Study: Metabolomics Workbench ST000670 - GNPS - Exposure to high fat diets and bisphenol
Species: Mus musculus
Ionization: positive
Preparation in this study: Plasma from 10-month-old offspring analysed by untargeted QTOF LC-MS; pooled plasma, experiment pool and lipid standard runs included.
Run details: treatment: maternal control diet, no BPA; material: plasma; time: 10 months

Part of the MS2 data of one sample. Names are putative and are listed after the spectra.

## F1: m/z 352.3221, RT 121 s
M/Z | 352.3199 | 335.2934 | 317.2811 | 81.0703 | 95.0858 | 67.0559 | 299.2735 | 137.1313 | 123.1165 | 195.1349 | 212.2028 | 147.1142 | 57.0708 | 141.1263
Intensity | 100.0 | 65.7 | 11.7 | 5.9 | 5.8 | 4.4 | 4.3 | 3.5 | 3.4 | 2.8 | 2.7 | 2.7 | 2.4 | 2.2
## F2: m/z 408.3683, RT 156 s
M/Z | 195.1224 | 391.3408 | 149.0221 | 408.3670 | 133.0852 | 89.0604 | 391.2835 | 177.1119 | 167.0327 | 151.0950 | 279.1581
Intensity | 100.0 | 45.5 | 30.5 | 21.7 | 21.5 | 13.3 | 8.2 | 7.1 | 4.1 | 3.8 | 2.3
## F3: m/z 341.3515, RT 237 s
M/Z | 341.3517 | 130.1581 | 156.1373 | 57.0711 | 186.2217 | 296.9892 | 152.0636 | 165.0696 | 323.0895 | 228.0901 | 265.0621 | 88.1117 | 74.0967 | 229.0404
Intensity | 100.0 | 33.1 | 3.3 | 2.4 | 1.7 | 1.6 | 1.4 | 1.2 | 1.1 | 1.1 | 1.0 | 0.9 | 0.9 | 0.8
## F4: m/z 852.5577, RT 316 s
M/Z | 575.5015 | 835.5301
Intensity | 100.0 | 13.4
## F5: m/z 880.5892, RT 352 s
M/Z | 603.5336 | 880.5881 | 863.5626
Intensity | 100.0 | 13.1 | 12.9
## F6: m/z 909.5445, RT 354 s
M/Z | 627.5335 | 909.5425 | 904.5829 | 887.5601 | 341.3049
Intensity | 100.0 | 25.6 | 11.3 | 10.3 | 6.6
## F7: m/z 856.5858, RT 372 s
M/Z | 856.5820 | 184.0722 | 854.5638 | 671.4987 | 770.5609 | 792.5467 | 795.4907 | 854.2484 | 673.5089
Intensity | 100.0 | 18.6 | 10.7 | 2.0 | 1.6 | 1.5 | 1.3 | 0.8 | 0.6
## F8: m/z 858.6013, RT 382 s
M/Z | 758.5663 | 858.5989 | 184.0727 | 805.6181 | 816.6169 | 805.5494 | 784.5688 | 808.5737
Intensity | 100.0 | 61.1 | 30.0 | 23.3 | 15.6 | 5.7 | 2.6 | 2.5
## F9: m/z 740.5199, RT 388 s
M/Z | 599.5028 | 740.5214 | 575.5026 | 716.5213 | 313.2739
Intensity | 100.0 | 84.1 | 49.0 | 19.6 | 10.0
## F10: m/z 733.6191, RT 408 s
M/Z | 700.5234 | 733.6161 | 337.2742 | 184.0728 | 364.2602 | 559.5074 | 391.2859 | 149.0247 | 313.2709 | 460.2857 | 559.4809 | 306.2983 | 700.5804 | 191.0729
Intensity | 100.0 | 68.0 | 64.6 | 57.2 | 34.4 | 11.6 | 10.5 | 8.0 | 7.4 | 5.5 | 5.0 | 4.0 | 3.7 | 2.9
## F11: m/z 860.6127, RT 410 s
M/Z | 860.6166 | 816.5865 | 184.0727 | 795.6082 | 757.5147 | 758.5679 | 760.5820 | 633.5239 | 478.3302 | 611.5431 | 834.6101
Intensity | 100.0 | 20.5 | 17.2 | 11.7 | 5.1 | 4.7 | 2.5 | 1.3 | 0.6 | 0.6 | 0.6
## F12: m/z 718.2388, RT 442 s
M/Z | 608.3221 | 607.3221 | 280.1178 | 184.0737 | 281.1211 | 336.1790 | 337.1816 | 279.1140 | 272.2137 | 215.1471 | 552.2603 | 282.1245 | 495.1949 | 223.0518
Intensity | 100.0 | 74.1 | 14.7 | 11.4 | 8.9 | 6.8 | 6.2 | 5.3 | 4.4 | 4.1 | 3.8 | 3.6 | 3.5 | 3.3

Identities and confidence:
F1 (352.3221): Composition C22H42NO2+; not identified further.
Peaks: 352.3199 C22H42NO2+ precursor; 335.2934 C22H39O2+; 299.2735 C22H35+; 123.1165 C9H15+; 95.0858 C7H11+; 81.0703 C6H9+
F2 (408.3683): Ion C22H50NO5+, likely [M+NH4]+ of C22H46O5; structure open. Likely class: Organooxygen compounds.
Peaks: 408.3670 C22H50NO5+ precursor; 391.3408 C22H47O5+; 195.1224 C8H19O5+
Chance of each structure for C22H46O5 [M+NH4]+: 0.50 2-[2-[2-(2-tetradecoxyethoxy)ethoxy]ethoxy]ethanol, CCCCCCCCCCCCCCOCCOCCOCCOCCO; 0.50 other
F3 (341.3515): Ion C21H45N2O+, likely [M+H]+ of C21H44N2O; structure open. Likely class: Organic carbonic acids and derivatives.
Peaks: 341.3517 C21H45N2O+ precursor; 186.2217 C12H28N+; 156.1373 C9H18NO+; 130.1581 C8H20N+
Chance of each structure for C21H44N2O [M+H]+: 0.46 1,1-dibutyl-3-dodecylurea, CCCCCCCCCCCCNC(=O)N(CCCC)CCCC; 0.54 other
F4 (852.5577): Ion C43H83NO13P+, likely [M+NH4]+ of C43H79O13P; structure open. Likely class: Glycerophospholipids.
Peaks: 835.5301 C43H80O13P+; 575.5015 C37H67O4+
F5 (880.5892): Ion C45H87NO13P+, likely [M+NH4]+ of C45H83O13P; structure open. Likely class: Glycerophospholipids.
Peaks: 880.5881 C45H87NO13P+ precursor; 863.5626 C45H84O13P+; 603.5336 C39H71O4+
F6 (909.5445): Lipid PI 38:4 (C47H83O13P, [M+Na]+); chains and positions are not fixed. This ion alone may not settle the call. Confidence 0.90.
Peaks: 909.5425 C47H83NaO13P+ precursor; 341.3049 C21H41O3+
F7 (856.5858): Level 3: PC 42:9 | C50H82NO8P | [M+H]+.
Peaks: 856.5820 C50H83NO8P+ precursor; 184.0722 C5H15NO4P+
F8 (858.6013): Lipid PC 42:8 (C50H84NO8P, [M+H]+); chains and positions are not fixed.
Peaks: 858.5989 C50H85NO8P+ precursor; 805.5494 C50H78O6P+; 184.0727 C5H15NO4P+
F9 (740.5199): phosphatidylethanolamine; PE 36:4; C41H74NO8P; [M+H]+.
Peaks: 740.5214 C41H75NO8P+ precursor; 599.5028 C39H67O4+; 575.5026 C37H67O4+; 313.2739 C19H37O3+
F10 (733.6191): SM 36:0;O2, C41H85N2O6P, [M+H]+; sphingomyelin by its class-specific fragments.
Peaks: 733.6161 C41H86N2O6P+ precursor; 364.2602 C18H39NO4P+; 337.2742 C21H37O3+; 184.0728 C5H15NO4P+
F11 (860.6127): PC 42:7, C50H86NO8P, [M+H]+; phosphatidylcholine by its class-specific fragments. Sum composition; the individual chains are not resolved.
Peaks: 860.6166 C50H87NO8P+ precursor; 816.5865 C48H83NO7P+; 757.5147 C45H74O7P+; 184.0727 C5H15NO4P+
F12 (718.2388): Best formula C32H39BrF3N9O2 as [M+H]+; not identified further.
Peaks: 608.3221 C32H39F3N8O+•; 607.3221 C31H39F2N9O2+•; 279.1140 C17H15N2O2+; 272.2137 C14H27FN3O+; 215.1471 C7H18F3N4+
